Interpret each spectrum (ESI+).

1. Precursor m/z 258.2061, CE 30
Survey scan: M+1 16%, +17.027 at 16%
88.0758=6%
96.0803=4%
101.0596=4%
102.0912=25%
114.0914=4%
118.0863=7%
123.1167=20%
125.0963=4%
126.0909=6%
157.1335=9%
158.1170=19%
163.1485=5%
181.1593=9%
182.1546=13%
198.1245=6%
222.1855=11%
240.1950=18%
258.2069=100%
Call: Ion C14H28NO3+, likely [M+H]+ of C14H27NO3; structure open. It comes off at 0.8 min.
Peak formulas, by exact mass: m/z 258.2069 C14H28NO3+ precursor; m/z 240.1950 C14H26NO2+ (loss of H2O); m/z 222.1855 C14H24NO+ (loss of 2 H2O); m/z 181.1593 C12H21O+ (loss of C2H7NO2); m/z 163.1485 C12H19+ (loss of C2H9NO3); m/z 158.1170 C8H16NO2+; m/z 126.0909 C7H12NO+; m/z 125.0963 C8H13O+; m/z 123.1167 C9H15+; m/z 118.0863 C5H12NO2+; m/z 114.0914 C6H12NO+; m/z 102.0912 C5H12NO+; m/z 101.0596 C5H9O2+; m/z 96.0803 C6H10N+; m/z 88.0758 C4H10NO+

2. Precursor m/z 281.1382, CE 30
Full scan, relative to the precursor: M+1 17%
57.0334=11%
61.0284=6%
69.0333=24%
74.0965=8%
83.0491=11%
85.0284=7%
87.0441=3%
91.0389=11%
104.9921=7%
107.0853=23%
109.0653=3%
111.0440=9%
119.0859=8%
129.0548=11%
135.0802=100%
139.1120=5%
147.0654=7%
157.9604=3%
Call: The ion is C15H21O5+. It comes off at 0.9 min.
Chance of each structure for C15H22O6 [M+H-H2O]+: Cc1ccc(C2OC(CO)C(O)C(C(O)CO)O2)cc1C: 0.27; Cc1ccc(C2OCC(O)C(C(O)C(O)CO)O2)cc1C: 0.09; Cc1ccc(C2OCC(O)C(C(O)C(O)CO)O2)c(C)c1: 0.07; something else: 0.57
Peak formulas, by exact mass: m/z 147.0654 C6H11O4+; m/z 139.1120 C9H15O+; m/z 135.0802 C9H11O+; m/z 129.0548 C6H9O3+; m/z 119.0859 C9H11+; m/z 111.0440 C6H7O2+; m/z 107.0853 C8H11+; m/z 91.0389 C3H7O3+; m/z 85.0284 C4H5O2+; m/z 83.0491 C5H7O+; m/z 69.0333 C4H5O+; m/z 61.0284 C2H5O2+; m/z 57.0334 C3H5O+

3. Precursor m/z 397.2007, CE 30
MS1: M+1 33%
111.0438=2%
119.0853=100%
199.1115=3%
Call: The ion is C24H29O5+. It comes off at 1.0 min.
Peak formulas, by exact mass: m/z 119.0853 C9H11+

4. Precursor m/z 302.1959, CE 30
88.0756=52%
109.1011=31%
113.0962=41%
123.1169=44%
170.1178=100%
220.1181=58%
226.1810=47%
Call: The ion is C15H28NO5+. It comes off at 0.9 min.
Peak formulas, by exact mass: m/z 220.1181 C9H18NO5+ (loss of C6H10); m/z 170.1178 C9H16NO2+; m/z 123.1169 C9H15+; m/z 113.0962 C7H13O+; m/z 109.1011 C8H13+; m/z 88.0756 C4H10NO+

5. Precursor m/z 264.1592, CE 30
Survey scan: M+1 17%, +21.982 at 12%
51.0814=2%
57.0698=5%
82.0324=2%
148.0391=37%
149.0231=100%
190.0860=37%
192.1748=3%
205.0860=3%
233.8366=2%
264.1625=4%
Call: Ion C15H22NO3+, likely [M+H]+ of C15H21NO3; structure open. It comes off at 0.9 min.
Peak formulas, by exact mass: m/z 190.0860 C11H12NO2+ (loss of C4H10O); m/z 149.0231 C8H5O3+; m/z 148.0391 C8H6NO2+; m/z 57.0698 C4H9+

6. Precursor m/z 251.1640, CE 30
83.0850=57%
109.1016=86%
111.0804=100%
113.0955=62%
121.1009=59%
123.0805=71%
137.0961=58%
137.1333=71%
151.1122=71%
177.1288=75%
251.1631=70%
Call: The ion is C15H23O3+. It comes off at 1.0 min.
Peak formulas, by exact mass: m/z 251.1631 C15H23O3+ precursor; m/z 151.1122 C10H15O+; m/z 137.0961 C9H13O+; m/z 123.0805 C8H11O+; m/z 121.1009 C9H13+; m/z 113.0955 C7H13O+; m/z 111.0804 C7H11O+; m/z 109.1016 C8H13+; m/z 83.0850 C6H11+

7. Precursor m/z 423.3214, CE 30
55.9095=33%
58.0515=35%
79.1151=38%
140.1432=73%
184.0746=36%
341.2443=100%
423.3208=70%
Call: Unassigned. It comes off at 0.9 min.

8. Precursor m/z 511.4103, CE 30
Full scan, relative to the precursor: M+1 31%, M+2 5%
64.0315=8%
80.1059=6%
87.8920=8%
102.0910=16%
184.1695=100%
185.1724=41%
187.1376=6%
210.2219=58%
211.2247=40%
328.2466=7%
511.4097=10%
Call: No annotation. It comes off at 0.9 min.

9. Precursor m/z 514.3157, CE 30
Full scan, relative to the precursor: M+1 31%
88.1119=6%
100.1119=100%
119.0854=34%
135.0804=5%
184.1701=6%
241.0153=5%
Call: Ion formula probably C30H44NO6+. It comes off at 0.9 min.
Peak formulas, by exact mass: m/z 184.1701 C11H22NO+; m/z 135.0804 C9H11O+; m/z 119.0854 C9H11+; m/z 100.1119 C6H14N+; m/z 88.1119 C5H14N+

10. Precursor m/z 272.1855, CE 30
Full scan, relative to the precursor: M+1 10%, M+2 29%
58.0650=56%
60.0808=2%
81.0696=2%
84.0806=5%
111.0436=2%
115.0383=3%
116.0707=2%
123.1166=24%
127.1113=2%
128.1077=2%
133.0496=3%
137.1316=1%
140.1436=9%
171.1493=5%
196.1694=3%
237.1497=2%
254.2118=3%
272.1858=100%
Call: Ion C14H26NO4+, likely [M+H]+ of C14H25NO4; structure open. It comes off at 0.8 min.
Chance of each structure for C14H25NO4 [M+H]+: COC(=O)CCC(=O)OC1CC(C)(C)NC(C)(C)C1: 0.25; CC1(C)CC(OC(=O)CCCC(=O)O)CC(C)(C)N1: 0.23; CC(CC(=O)OC1CC(C)(C)NC(C)(C)C1)C(=O)O: 0.04; something else: 0.48
Peak formulas, by exact mass: m/z 272.1858 C14H26NO4+ precursor; m/z 196.1694 C12H22NO+ (loss of C2H4O3); m/z 140.1436 C9H18N+; m/z 133.0496 C5H9O4+; m/z 123.1166 C9H15+; m/z 115.0383 C5H7O3+; m/z 84.0806 C5H10N+; m/z 58.0650 C3H8N+

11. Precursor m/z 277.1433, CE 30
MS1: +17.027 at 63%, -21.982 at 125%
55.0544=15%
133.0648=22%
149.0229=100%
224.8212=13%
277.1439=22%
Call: The ion is C16H21O4+. It comes off at 0.9 min.
Peak formulas, by exact mass: m/z 277.1439 C16H21O4+ precursor; m/z 149.0229 C8H5O3+; m/z 133.0648 C9H9O+; m/z 55.0544 C4H7+

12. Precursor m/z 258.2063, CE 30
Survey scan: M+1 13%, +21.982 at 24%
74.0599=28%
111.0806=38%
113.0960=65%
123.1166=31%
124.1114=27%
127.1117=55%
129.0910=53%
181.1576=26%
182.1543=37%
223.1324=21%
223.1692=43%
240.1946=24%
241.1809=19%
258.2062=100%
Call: The ion is C14H28NO3+. It comes off at 0.9 min.
Peak formulas, by exact mass: m/z 258.2062 C14H28NO3+ precursor; m/z 240.1946 C14H26NO2+ (loss of H2O); m/z 223.1692 C14H23O2+ (loss of H2O + NH3); m/z 182.1543 C11H20NO+ (loss of C3H8O2); m/z 181.1576 C12H21O+ (loss of C2H7NO2); m/z 129.0910 C7H13O2+; m/z 127.1117 C8H15O+; m/z 124.1114 C8H14N+; m/z 123.1166 C9H15+; m/z 113.0960 C7H13O+; m/z 111.0806 C7H11O+; m/z 74.0599 C3H8NO+

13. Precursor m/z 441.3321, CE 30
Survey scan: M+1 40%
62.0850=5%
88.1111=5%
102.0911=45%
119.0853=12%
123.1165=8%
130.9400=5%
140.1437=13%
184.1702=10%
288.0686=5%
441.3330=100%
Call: Ion C24H45N2O5+, likely [M+H]+ of C24H44N2O5; structure open. Class: Piperidines. It comes off at 0.8 min.
Chance of each structure for C24H44N2O5 [M+H]+: CC1(C)CC(OC(=O)CCC(=O)OC2CC(C)(C)N(CCO)C(C)(C)C2)CC(C)(C)N1 (in silico): 0.12; something else: 0.88
Peak formulas, by exact mass: m/z 441.3330 C24H45N2O5+ precursor; m/z 184.1702 C11H22NO+; m/z 140.1437 C9H18N+; m/z 123.1165 C9H15+; m/z 119.0853 C9H11+; m/z 102.0911 C5H12NO+; m/z 88.1111 C5H14N+

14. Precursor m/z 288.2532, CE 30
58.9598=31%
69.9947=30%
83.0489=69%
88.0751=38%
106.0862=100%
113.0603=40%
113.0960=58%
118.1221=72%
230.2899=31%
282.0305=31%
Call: The ion is C16H34NO3+. It comes off at 1.0 min.
Peak formulas, by exact mass: m/z 118.1221 C6H16NO+; m/z 113.0960 C7H13O+; m/z 113.0603 C6H9O2+; m/z 106.0862 C4H12NO2+; m/z 88.0751 C4H10NO+; m/z 83.0489 C5H7O+

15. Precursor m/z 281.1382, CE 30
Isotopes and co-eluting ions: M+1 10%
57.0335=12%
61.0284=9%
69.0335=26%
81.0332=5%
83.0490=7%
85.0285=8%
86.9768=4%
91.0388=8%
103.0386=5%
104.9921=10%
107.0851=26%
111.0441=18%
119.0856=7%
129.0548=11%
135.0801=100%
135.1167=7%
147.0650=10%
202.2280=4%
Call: The ion is C15H21O5+. It comes off at 1.0 min.
Chance of each structure for C15H22O6 [M+H-H2O]+: Cc1ccc(C2OC(CO)C(O)C(C(O)CO)O2)cc1C: 0.27; Cc1ccc(C2OCC(O)C(C(O)C(O)CO)O2)cc1C: 0.09; Cc1ccc(C2OCC(O)C(C(O)C(O)CO)O2)c(C)c1: 0.07; something else: 0.57
Peak formulas, by exact mass: m/z 147.0650 C6H11O4+; m/z 135.1167 C10H15+; m/z 135.0801 C9H11O+; m/z 129.0548 C6H9O3+; m/z 119.0856 C9H11+; m/z 111.0441 C6H7O2+; m/z 107.0851 C8H11+; m/z 103.0386 C4H7O3+; m/z 91.0388 C3H7O3+; m/z 85.0285 C4H5O2+; m/z 83.0490 C5H7O+; m/z 81.0332 C5H5O+; m/z 69.0335 C4H5O+; m/z 61.0284 C2H5O2+; m/z 57.0335 C3H5O+

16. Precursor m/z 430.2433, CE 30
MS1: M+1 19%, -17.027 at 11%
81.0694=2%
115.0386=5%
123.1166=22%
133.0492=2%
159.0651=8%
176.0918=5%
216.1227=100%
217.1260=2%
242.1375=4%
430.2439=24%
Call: The ion is C21H36NO8+. It comes off at 0.9 min.
Peak formulas, by exact mass: m/z 430.2439 C21H36NO8+ precursor; m/z 216.1227 C10H18NO4+; m/z 176.0918 C7H14NO4+; m/z 159.0651 C7H11O4+; m/z 123.1166 C9H15+; m/z 115.0386 C5H7O3+

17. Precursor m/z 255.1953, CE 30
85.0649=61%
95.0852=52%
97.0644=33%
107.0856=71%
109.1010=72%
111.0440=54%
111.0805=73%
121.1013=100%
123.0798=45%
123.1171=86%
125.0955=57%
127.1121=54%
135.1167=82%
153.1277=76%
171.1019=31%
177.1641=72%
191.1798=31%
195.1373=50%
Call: Ion C15H27O3+, likely [M+H]+ of C15H26O3; structure open. It comes off at 0.9 min.
Chance of each structure for C15H26O3 [M+H]+: 6-Acetoxydihydrotheaspirane, CC(=O)OC1(C)CCCC(C)(C)C12CCC(C)O2: 0.13; something else: 0.87
Peak formulas, by exact mass: m/z 195.1373 C12H19O2+ (loss of C3H8O); m/z 191.1798 C14H23+ (loss of CH2O2 + H2O); m/z 177.1641 C13H21+ (loss of C2H6O3); m/z 171.1019 C9H15O3+ (loss of C6H12); m/z 153.1277 C10H17O+; m/z 135.1167 C10H15+; m/z 127.1121 C8H15O+; m/z 125.0955 C8H13O+; m/z 123.1171 C9H15+; m/z 123.0798 C8H11O+; m/z 121.1013 C9H13+; m/z 111.0805 C7H11O+; m/z 111.0440 C6H7O2+; m/z 109.1010 C8H13+; m/z 107.0856 C8H11+; m/z 97.0644 C6H9O+; m/z 95.0852 C7H11+; m/z 85.0649 C5H9O+

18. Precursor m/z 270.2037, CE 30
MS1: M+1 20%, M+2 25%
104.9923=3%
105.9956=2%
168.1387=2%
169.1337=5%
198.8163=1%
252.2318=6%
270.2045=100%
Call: Not annotated. It comes off at 0.8 min.

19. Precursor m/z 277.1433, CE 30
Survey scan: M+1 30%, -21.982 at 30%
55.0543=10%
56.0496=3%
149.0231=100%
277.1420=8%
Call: The ion is C16H21O4+. It comes off at 1.0 min.
Peak formulas, by exact mass: m/z 277.1420 C16H21O4+ precursor; m/z 149.0231 C8H5O3+; m/z 55.0543 C4H7+

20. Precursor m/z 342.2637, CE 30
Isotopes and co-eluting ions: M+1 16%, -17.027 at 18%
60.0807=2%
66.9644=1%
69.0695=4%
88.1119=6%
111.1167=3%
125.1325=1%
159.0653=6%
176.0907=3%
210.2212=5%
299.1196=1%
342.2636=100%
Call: The ion is C19H36NO4+. It comes off at 1.0 min.
Peak formulas, by exact mass: m/z 342.2636 C19H36NO4+ precursor; m/z 210.2212 C14H28N+; m/z 176.0907 C7H14NO4+; m/z 159.0653 C7H11O4+; m/z 125.1325 C9H17+; m/z 111.1167 C8H15+; m/z 88.1119 C5H14N+; m/z 69.0695 C5H9+; m/z 60.0807 C3H10N+

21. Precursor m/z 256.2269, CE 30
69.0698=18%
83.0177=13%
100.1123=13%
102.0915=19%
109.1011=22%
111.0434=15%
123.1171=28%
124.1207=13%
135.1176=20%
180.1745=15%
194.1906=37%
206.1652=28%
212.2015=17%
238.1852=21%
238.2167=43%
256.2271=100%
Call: The ion is C15H30NO2+. It comes off at 1.0 min.
Peak formulas, by exact mass: m/z 256.2271 C15H30NO2+ precursor; m/z 238.2167 C15H28NO+ (loss of H2O); m/z 206.1652 C14H22O+•; m/z 194.1906 C13H24N+ (loss of C2H6O2); m/z 180.1745 C12H22N+ (loss of C3H8O2); m/z 123.1171 C9H15+; m/z 111.0434 C6H7O2+; m/z 109.1011 C8H13+; m/z 69.0698 C5H9+

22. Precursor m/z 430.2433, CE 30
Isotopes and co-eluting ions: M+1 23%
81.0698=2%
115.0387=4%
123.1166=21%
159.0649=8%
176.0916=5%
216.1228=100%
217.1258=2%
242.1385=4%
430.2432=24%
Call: The ion is C21H36NO8+. It comes off at 1.0 min.
Peak formulas, by exact mass: m/z 430.2432 C21H36NO8+ precursor; m/z 242.1385 C12H20NO4+; m/z 216.1228 C10H18NO4+; m/z 176.0916 C7H14NO4+; m/z 159.0649 C7H11O4+; m/z 123.1166 C9H15+

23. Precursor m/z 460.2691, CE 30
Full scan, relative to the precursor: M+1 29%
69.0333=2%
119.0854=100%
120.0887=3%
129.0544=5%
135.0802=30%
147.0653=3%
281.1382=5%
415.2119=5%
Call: The ion is best explained as C26H38NO6+. It comes off at 1.0 min.
Peak formulas, by exact mass: m/z 415.2119 C24H31O6+ (loss of C2H7N); m/z 281.1382 C15H21O5+; m/z 135.0802 C9H11O+; m/z 129.0544 C6H9O3+; m/z 119.0854 C9H11+

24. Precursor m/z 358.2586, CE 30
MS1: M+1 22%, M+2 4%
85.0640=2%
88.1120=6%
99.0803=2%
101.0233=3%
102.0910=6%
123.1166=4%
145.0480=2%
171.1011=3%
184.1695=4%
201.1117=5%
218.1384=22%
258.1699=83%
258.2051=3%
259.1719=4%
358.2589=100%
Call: Ion C19H36NO5+, likely [M+H]+ of C19H35NO5; structure open. Class: Fatty Acyls. It comes off at 1.0 min.
Chance of each structure for C19H35NO5 [M+H]+: CCC(CC)(C(=O)OC)C(=O)OCCN1C(C)(C)CC(O)CC1(C)C: 0.16; CCCCOC(=O)CCC(=O)OCCN1C(C)(C)CC(O)CC1(C)C (in silico): 0.13; something else: 0.71
Peak formulas, by exact mass: m/z 358.2589 C19H36NO5+ precursor; m/z 258.1699 C13H24NO4+; m/z 218.1384 C10H20NO4+; m/z 201.1117 C10H17O4+; m/z 184.1695 C11H22NO+; m/z 123.1166 C9H15+; m/z 102.0910 C5H12NO+; m/z 88.1120 C5H14N+

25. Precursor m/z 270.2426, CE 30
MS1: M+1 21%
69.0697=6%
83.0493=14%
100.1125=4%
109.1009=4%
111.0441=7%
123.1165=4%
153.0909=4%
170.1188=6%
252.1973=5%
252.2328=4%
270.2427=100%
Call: The ion is C16H32NO2+. It comes off at 0.9 min.
Peak formulas, by exact mass: m/z 270.2427 C16H32NO2+ precursor; m/z 123.1165 C9H15+; m/z 111.0441 C6H7O2+; m/z 109.1009 C8H13+; m/z 100.1125 C6H14N+; m/z 83.0493 C5H7O+; m/z 69.0697 C5H9+

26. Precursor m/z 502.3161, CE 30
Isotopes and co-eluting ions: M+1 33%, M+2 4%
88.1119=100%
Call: Formula only (level 4): ion C29H44NO6+; adduct uncertain. It comes off at 1.0 min.

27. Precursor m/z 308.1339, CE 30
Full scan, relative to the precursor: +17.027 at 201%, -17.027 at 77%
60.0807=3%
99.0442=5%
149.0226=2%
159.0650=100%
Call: The ion is C12H22NO8+. It comes off at 0.8 min.
Peak formulas, by exact mass: m/z 159.0650 C7H11O4+; m/z 99.0442 C5H7O2+

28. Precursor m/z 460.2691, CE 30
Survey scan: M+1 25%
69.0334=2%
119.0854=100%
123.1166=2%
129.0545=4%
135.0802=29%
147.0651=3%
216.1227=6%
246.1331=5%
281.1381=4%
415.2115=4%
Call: The ion is best explained as C26H38NO6+. It comes off at 0.9 min.
Peak formulas, by exact mass: m/z 246.1331 C11H20NO5+; m/z 216.1227 C10H18NO4+; m/z 135.0802 C9H11O+; m/z 129.0545 C6H9O3+; m/z 119.0854 C9H11+

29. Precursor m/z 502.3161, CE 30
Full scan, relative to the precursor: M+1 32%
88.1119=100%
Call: Formula only (level 4): ion C29H44NO6+; adduct uncertain. It comes off at 0.9 min.

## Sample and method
Organism: Caenorhabditis elegans
Mass spectrometer: Thermo Orbitrap ID-X Tribrid
Study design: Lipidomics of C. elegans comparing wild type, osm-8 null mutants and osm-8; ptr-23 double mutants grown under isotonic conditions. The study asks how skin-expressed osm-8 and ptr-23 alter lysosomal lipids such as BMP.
Run details: medium: NGM plates with OP50, 51 mM NaCl; material: whole worms (day 1 adults); method: positive mode lipidomics, C18; time: day 1 adult; genotype: osm-8(dr170) mutant
Dataset: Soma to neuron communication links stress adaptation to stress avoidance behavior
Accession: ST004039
